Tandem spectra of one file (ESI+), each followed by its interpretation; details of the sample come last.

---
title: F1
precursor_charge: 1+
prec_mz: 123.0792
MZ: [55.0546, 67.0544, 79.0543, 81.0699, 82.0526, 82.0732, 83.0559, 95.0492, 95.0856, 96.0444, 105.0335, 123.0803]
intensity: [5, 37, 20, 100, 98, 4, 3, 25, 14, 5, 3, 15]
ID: The ion is C8H11O+. (p = 0.92). Retention time: 9 s.
Peaks:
m/z 55.0546 C4H7+ (C4H4O lost)
m/z 67.0544 C5H7+ (C3H4O lost)
m/z 79.0543 C6H7+ (C2H4O lost)
m/z 81.0699 C6H9+ (C2H2O lost)
m/z 95.0492 C6H7O+ (C2H4 lost)
m/z 95.0856 C7H11+ (CO lost)
m/z 123.0803 C8H11O+ (precursor)

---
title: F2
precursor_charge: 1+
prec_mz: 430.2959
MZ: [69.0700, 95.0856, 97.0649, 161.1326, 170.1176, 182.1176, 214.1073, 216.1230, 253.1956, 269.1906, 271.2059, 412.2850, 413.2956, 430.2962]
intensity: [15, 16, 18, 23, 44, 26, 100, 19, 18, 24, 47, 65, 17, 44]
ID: [M+H]+ of C26H39NO4; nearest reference CCC(C)c1c(O)c(C(=O)C2C3C(C)CC(C)CC3C=CC2C2(C)OC2C)c(O)n1C, or a close isomer. Retention time: 10 s.
Peaks:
m/z 69.0700 C5H9+
m/z 95.0856 C7H11+
m/z 97.0649 C6H9O+
m/z 161.1326 C12H17+
m/z 170.1176 C9H16NO2+
m/z 182.1176 C10H16NO2+
m/z 214.1073 C10H16NO4+
m/z 412.2850 C26H38NO3+ (H2O lost)
m/z 430.2962 C26H40NO4+ (precursor)

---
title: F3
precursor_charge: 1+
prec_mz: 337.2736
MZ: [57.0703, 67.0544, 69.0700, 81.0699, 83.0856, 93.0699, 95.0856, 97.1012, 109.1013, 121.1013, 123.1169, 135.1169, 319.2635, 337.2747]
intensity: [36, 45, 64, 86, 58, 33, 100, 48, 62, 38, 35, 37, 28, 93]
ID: The ion is C21H37O3+. (p = 1.00). Retention time: 11 s.
Peaks:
m/z 57.0703 C4H9+
m/z 67.0544 C5H7+
m/z 69.0700 C5H9+
m/z 81.0699 C6H9+
m/z 83.0856 C6H11+
m/z 93.0699 C7H9+
m/z 95.0856 C7H11+
m/z 97.1012 C7H13+
m/z 109.1013 C8H13+
m/z 121.1013 C9H13+
m/z 123.1169 C9H15+
m/z 135.1169 C10H15+
m/z 319.2635 C21H35O2+ (H2O lost)
m/z 337.2747 C21H37O3+ (precursor)

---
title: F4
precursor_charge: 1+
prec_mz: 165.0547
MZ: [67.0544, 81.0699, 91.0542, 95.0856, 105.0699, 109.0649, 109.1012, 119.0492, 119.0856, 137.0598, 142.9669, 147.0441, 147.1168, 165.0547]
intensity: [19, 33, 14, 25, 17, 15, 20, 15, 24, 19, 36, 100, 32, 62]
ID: The ion is C9H9O3+. (p = 1.00). Retention time: 11 s.
Peaks:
m/z 67.0544 C5H7+ (C4H2O3 lost)
m/z 81.0699 C6H9+ (C3O3 lost)
m/z 91.0542 C7H7+ (C2H2O3 lost)
m/z 109.0649 C7H9O+ (C2O2 lost)
m/z 119.0492 C8H7O+ (CH2O2 lost)
m/z 137.0598 C8H9O2+ (CO lost)
m/z 147.0441 C9H7O2+ (H2O lost)
m/z 165.0547 C9H9O3+ (precursor)

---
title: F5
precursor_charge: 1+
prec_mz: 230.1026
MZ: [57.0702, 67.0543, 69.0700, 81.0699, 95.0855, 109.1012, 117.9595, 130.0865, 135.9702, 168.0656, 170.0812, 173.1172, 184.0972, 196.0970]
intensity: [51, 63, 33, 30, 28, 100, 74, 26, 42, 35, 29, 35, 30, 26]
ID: The ion is C10H16NO5+. (p = 0.97). Retention time: 12 s.
Peaks:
m/z 57.0702 C4H9+ (C6H7NO5 lost)
m/z 67.0543 C5H7+ (C5H9NO5 lost)
m/z 69.0700 C5H9+ (C5H7NO5 lost)
m/z 81.0699 C6H9+ (C4H7NO5 lost)
m/z 95.0855 C7H11+ (C3H5NO5 lost)
m/z 109.1012 C8H13+ (C2H3NO5 lost)
m/z 130.0865 C6H12NO2+ (C4H4O3 lost)
m/z 168.0656 C8H10NO3+ (C2H6O2 lost)
m/z 170.0812 C8H12NO3+ (C2H4O2 lost)
m/z 184.0972 C9H14NO3+ (CH2O2 lost)

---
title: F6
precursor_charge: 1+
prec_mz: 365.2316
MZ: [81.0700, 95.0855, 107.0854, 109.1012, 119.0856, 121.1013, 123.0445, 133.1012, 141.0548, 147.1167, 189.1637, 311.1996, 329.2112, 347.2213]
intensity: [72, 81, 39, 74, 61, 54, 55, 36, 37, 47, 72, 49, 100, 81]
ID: Likely formula C21H32O5 ([M+H]+, ion C21H33O5+). Class: Prenol lipids. (p = 0.80). Retention time: 12 s.
Peaks:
m/z 81.0700 C6H9+
m/z 95.0855 C7H11+
m/z 107.0854 C8H11+
m/z 109.1012 C8H13+
m/z 119.0856 C9H11+
m/z 121.1013 C9H13+
m/z 123.0445 C7H7O2+
m/z 133.1012 C10H13+
m/z 141.0548 C7H9O3+
m/z 147.1167 C11H15+
m/z 189.1637 C14H21+ (C7H12O5 lost)
m/z 311.1996 C21H27O2+ (3 H2O lost)
m/z 329.2112 C21H29O3+ (2 H2O lost)
m/z 347.2213 C21H31O4+ (H2O lost)

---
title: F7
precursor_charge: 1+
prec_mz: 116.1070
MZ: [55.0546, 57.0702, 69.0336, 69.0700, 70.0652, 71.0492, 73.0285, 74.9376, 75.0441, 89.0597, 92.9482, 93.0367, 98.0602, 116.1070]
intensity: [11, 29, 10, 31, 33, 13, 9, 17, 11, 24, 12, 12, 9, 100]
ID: The ion is C6H14NO+. (p = 1.00). Retention time: 12 s.
Peaks:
m/z 55.0546 C4H7+ (C2H7NO lost)
m/z 57.0702 C4H9+ (C2H5NO lost)
m/z 69.0700 C5H9+ (CH5NO lost)
m/z 70.0652 C4H8N+ (C2H6O lost)
m/z 71.0492 C4H7O+ (C2H7N lost)
m/z 116.1070 C6H14NO+ (precursor)

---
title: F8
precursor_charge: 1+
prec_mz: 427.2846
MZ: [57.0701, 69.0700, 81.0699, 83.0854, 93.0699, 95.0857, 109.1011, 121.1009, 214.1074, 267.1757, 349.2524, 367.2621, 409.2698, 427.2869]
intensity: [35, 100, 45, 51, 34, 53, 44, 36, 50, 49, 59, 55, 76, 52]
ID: The ion is C27H39O4+. (p = 1.00). Retention time: 12 s.
Peaks:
m/z 57.0701 C4H9+
m/z 69.0700 C5H9+
m/z 81.0699 C6H9+
m/z 83.0854 C6H11+
m/z 93.0699 C7H9+
m/z 95.0857 C7H11+
m/z 109.1011 C8H13+
m/z 121.1009 C9H13+
m/z 349.2524 C25H33O+ (C2H6O3 lost)
m/z 367.2621 C25H35O2+ (C2H4O2 lost)
m/z 427.2869 C27H39O4+ (precursor)

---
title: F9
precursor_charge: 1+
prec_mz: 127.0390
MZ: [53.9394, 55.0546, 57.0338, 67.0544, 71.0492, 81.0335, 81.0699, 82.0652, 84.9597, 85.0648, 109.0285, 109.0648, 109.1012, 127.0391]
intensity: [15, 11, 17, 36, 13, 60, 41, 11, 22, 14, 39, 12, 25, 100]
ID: The ion is C6H7O3+. (p = 1.00). Retention time: 12 s.
Peaks:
m/z 55.0546 C4H7+ (C2O3 lost)
m/z 57.0338 C3H5O+ (C3H2O2 lost)
m/z 71.0492 C4H7O+ (C2O2 lost)
m/z 81.0335 C5H5O+ (CH2O2 lost)
m/z 109.0285 C6H5O2+ (H2O lost)
m/z 127.0391 C6H7O3+ (precursor)

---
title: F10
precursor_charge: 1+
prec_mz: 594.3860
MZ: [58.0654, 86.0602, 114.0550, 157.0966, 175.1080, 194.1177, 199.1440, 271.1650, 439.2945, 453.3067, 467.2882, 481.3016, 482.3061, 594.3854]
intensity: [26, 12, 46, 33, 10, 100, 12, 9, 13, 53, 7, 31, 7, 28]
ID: Likely formula C30H51N5O7 ([M+H]+, ion C30H52N5O7+). (p = 0.99). Retention time: 13 s.
Peaks:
m/z 58.0654 C3H8N+
m/z 86.0602 C4H8NO+
m/z 114.0550 C5H8NO2+
m/z 157.0966 C7H13N2O2+
m/z 175.1080 C7H15N2O3+
m/z 194.1177 C11H16NO2+
m/z 199.1440 C10H19N2O2+
m/z 271.1650 C13H23N2O4+
m/z 439.2945 C27H39N2O3+ (C3H13N3O4 lost)
m/z 453.3067 C23H41N4O5+ (C7H11NO2 lost)
m/z 481.3016 C24H41N4O6+ (C6H11NO lost)
m/z 594.3854 C30H52N5O7+ (precursor)
Structure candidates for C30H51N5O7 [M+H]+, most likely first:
Destruxin B, CCC(C)C1N=C(O)C2CCCN2C(=O)C(CC(C)C)OC(=O)CCN=C(O)C(C)N(C)C(=O)C(C(C)C)N(C)C1=O, p=0.30
Bursaphelocide-B, CCC(C)C1N=C(O)C2CCCN2C(=O)C(C(C)CC)OC(=O)CCN=C(O)C(C)N(C)C(=O)C(C(C)C)N(C)C1=O, p=0.05
CCC(C)C1OC(=O)CCNC(=O)C(C)N(C)C(=O)C(C(C)C)N(C)C(=O)C(CC(C)C)NC(=O)C2CCCN2C1=O, p=0.03
none of these, p=0.62

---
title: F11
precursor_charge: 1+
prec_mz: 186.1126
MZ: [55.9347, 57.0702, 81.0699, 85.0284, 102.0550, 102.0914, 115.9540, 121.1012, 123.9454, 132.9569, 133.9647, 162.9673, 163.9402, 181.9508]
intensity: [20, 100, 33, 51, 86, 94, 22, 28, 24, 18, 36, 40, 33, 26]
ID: Likely formula C9H15NO3 ([M+H]+, ion C9H16NO3+). (p = 0.92). Retention time: 15 s.
Peaks:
m/z 57.0702 C4H9+ (C5H7NO3 lost)
m/z 81.0699 C6H9+ (C3H7NO3 lost)
m/z 85.0284 C4H5O2+ (C5H11NO lost)
m/z 102.0550 C4H8NO2+ (C5H8O lost)
m/z 102.0914 C5H12NO+ (C4H4O2 lost)
Structure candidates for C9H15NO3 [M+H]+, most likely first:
2-methyl-N-(3-oxobutanoyl)butanamide, CCC(C)C(=O)NC(=O)CC(C)=O, p=0.04
N-(3-oxobutanoyl)pentanamide, CCCCC(=O)NC(=O)CC(C)=O, p=0.03
CC(=O)CC(=O)NC(=O)CC(C)C (in silico), p=0.03
none of these, p=0.90

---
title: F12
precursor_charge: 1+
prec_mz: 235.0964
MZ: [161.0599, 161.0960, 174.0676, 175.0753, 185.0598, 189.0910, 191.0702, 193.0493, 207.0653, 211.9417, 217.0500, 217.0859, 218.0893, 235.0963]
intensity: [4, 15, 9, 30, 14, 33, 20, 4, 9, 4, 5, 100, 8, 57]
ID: Likely formula C13H14O4 ([M+H]+, ion C13H15O4+). (p = 0.83). Retention time: 17 s.
Peaks:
m/z 161.0960 C11H13O+ (C2H2O3 lost)
m/z 175.0753 C11H11O2+ (C2H4O2 lost)
m/z 185.0598 C12H9O2+ (CH6O2 lost)
m/z 189.0910 C12H13O2+ (CH2O2 lost)
m/z 191.0702 C11H11O3+ (C2H4O lost)
m/z 193.0493 C10H9O4+ (C3H6 lost)
m/z 207.0653 C11H11O4+ (C2H4 lost)
m/z 217.0859 C13H13O3+ (H2O lost)
m/z 235.0963 C13H15O4+ (precursor)

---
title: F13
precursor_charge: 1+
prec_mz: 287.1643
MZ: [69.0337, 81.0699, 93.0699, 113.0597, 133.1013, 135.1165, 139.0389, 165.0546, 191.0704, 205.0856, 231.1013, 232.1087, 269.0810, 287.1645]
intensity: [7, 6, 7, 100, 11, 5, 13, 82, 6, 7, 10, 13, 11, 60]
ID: The ion is C18H23O3+. (p = 0.99). Retention time: 17 s.
Peaks:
m/z 69.0337 C4H5O+
m/z 81.0699 C6H9+
m/z 93.0699 C7H9+ (C11H14O3 lost)
m/z 113.0597 C6H9O2+ (C12H14O lost)
m/z 133.1013 C10H13+ (C8H10O3 lost)
m/z 135.1165 C10H15+ (C8H8O3 lost)
m/z 139.0389 C7H7O3+ (C11H16 lost)
m/z 165.0546 C9H9O3+ (C9H14 lost)
m/z 191.0704 C11H11O3+ (C7H12 lost)
m/z 205.0856 C12H13O3+ (C6H10 lost)
m/z 231.1013 C14H15O3+ (C4H8 lost)
m/z 232.1087 C14H16O3+•
m/z 287.1645 C18H23O3+ (precursor)

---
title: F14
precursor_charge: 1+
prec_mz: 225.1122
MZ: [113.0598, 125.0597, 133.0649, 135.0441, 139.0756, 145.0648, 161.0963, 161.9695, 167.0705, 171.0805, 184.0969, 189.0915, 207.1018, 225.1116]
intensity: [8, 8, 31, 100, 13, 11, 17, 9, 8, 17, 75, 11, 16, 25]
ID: Likely formula C12H16O4 ([M+H]+, ion C12H17O4+). (p = 0.93). Retention time: 18 s.
Peaks:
m/z 113.0598 C6H9O2+ (C6H8O2 lost)
m/z 125.0597 C7H9O2+ (C5H8O2 lost)
m/z 133.0649 C9H9O+ (C3H8O3 lost)
m/z 135.0441 C8H7O2+ (C4H10O2 lost)
m/z 139.0756 C8H11O2+ (C4H6O2 lost)
m/z 145.0648 C10H9O+ (C2H8O3 lost)
m/z 161.0963 C11H13O+ (CH2O2 + H2O lost)
m/z 167.0705 C9H11O3+ (C3H6O lost)
m/z 171.0805 C12H11O+ (3 H2O lost)
m/z 189.0915 C12H13O2+ (2 H2O lost)
m/z 207.1018 C12H15O3+ (H2O lost)
m/z 225.1116 C12H17O4+ (precursor)

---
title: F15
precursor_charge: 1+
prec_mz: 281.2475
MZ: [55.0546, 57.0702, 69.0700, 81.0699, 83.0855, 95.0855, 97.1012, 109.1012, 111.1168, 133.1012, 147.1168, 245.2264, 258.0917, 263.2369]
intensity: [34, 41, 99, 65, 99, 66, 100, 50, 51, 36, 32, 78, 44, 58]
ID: The ion is C18H33O2+. Class: Fatty Acyls. (p = 1.00). Retention time: 23 s.
Peaks:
m/z 55.0546 C4H7+
m/z 57.0702 C4H9+
m/z 69.0700 C5H9+
m/z 81.0699 C6H9+
m/z 83.0855 C6H11+ (C12H22O2 lost)
m/z 95.0855 C7H11+ (C11H22O2 lost)
m/z 97.1012 C7H13+ (C11H20O2 lost)
m/z 109.1012 C8H13+ (C10H20O2 lost)
m/z 111.1168 C8H15+ (C10H18O2 lost)
m/z 133.1012 C10H13+ (C8H20O2 lost)
m/z 147.1168 C11H15+ (C7H18O2 lost)
m/z 245.2264 C18H29+ (2 H2O lost)
m/z 263.2369 C18H31O+ (H2O lost)

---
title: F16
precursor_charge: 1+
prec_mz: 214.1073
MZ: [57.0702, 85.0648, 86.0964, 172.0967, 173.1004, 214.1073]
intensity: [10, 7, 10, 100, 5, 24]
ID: The ion is C10H16NO4+. (p = 1.00). Retention time: 23 s.
Peaks:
m/z 57.0702 C4H9+ (C6H7NO4 lost)
m/z 85.0648 C5H9O+ (C5H7NO3 lost)
m/z 86.0964 C5H12N+ (C5H4O4 lost)
m/z 172.0967 C8H14NO3+ (C2H2O lost)
m/z 214.1073 C10H16NO4+ (precursor)

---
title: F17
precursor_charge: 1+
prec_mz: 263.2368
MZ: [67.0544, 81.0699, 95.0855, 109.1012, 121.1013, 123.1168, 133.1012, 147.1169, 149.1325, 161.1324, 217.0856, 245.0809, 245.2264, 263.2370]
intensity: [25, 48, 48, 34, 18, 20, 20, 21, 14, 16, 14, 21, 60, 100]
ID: The ion is C18H31O+. Class: Fatty Acyls. (p = 1.00). Retention time: 24 s.
Peaks:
m/z 67.0544 C5H7+ (C13H24O lost)
m/z 81.0699 C6H9+ (C12H22O lost)
m/z 95.0855 C7H11+ (C11H20O lost)
m/z 109.1012 C8H13+ (C10H18O lost)
m/z 121.1013 C9H13+ (C9H18O lost)
m/z 123.1168 C9H15+ (C9H16O lost)
m/z 133.1012 C10H13+ (C8H18O lost)
m/z 147.1169 C11H15+ (C7H16O lost)
m/z 149.1325 C11H17+ (C7H14O lost)
m/z 161.1324 C12H17+ (C6H14O lost)
m/z 245.2264 C18H29+ (H2O lost)
m/z 263.2370 C18H31O+ (precursor)

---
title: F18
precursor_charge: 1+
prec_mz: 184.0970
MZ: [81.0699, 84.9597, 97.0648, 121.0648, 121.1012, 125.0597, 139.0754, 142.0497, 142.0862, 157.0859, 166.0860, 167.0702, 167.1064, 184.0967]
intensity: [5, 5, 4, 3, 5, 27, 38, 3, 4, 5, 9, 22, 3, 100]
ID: Likely formula C9H13NO3 ([M+H]+, ion C9H14NO3+). (p = 0.93). Retention time: 25 s.
Peaks:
m/z 81.0699 C6H9+ (C3H5NO3 lost)
m/z 97.0648 C6H9O+ (C3H5NO2 lost)
m/z 121.0648 C8H9O+ (CH5NO2 lost)
m/z 125.0597 C7H9O2+ (C2H5NO lost)
m/z 139.0754 C8H11O2+ (CH3NO lost)
m/z 142.0497 C6H8NO3+ (C3H6 lost)
m/z 142.0862 C7H12NO2+ (C2H2O lost)
m/z 157.0859 C8H13O3+ (HCN lost)
m/z 166.0860 C9H12NO2+ (H2O lost)
m/z 167.0702 C9H11O3+ (NH3 lost)
m/z 184.0967 C9H14NO3+ (precursor)
Structure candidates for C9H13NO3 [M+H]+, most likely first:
3-Aipta, CC(=O)C1=C(O)C(C(C)C)NC1=O, p=0.20
none of these, p=0.80

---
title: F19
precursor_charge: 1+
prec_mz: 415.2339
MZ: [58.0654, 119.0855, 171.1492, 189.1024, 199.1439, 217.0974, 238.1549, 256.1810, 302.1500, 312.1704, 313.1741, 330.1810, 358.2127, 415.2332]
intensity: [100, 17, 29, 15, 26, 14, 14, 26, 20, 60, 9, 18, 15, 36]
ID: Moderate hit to Tentoxin, CC(C)CC1NC(=O)C(C)N(C)C(=O)CNC(=O)C(=Cc2ccccc2)N(C)C1=O; C22H30N4O4 as [M+H]+. The formula is firmer than the structure. Compound class: Organic acids and derivatives / Carboxylic acids and derivatives. Retention time: 27 s.
Peaks:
m/z 58.0654 C3H8N+
m/z 171.1492 C9H19N2O+
m/z 189.1024 C11H13N2O+
m/z 199.1439 C10H19N2O2+
m/z 217.0974 C12H13N2O2+ (C10H18N2O2 lost)
m/z 238.1549 C12H20N3O2+ (C10H11NO2 lost)
m/z 256.1810 C16H22N3+ (C6H9NO4 lost)
m/z 302.1500 C16H20N3O3+ (C6H11NO lost)
m/z 312.1704 C18H22N3O2+ (C4H9NO2 lost)
m/z 330.1810 C18H24N3O3+ (C4H7NO lost)
m/z 358.2127 C20H28N3O3+ (C2H3NO lost)
m/z 415.2332 C22H31N4O4+ (precursor)

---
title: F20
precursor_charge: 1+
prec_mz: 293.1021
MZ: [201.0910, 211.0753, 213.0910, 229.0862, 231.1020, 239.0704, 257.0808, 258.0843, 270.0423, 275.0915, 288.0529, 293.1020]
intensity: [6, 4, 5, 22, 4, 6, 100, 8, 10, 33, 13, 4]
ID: Tentative: Altenuene (C15H16O6, [M+H]+), COc1cc(O)c2c(c1)C1=CC(O)C(O)CC1(C)OC2=O, or a close isomer. (Benzopyrans). Retention time: 28 s.
Peaks:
m/z 201.0910 C13H13O2+ (C2H4O4 lost)
m/z 211.0753 C14H11O2+ (CH6O4 lost)
m/z 213.0910 C14H13O2+ (CH4O4 lost)
m/z 229.0862 C14H13O3+ (CH2O2 + H2O lost)
m/z 231.1020 C14H15O3+ (CH2O3 lost)
m/z 239.0704 C15H11O3+ (3 H2O lost)
m/z 257.0808 C15H13O4+ (2 H2O lost)
m/z 275.0915 C15H15O5+ (H2O lost)
m/z 293.1020 C15H17O6+ (precursor)

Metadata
Acquired on: Q Exactive
Preparation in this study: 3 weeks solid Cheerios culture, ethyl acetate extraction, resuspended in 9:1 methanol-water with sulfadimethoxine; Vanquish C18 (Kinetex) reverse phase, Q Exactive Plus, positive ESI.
Time: 3 weeks
Method: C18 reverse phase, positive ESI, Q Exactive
Run type: medium control
Extract: ethyl acetate
Material: fungal culture extract
Study: Chemical and Genetic Fungal Diversity
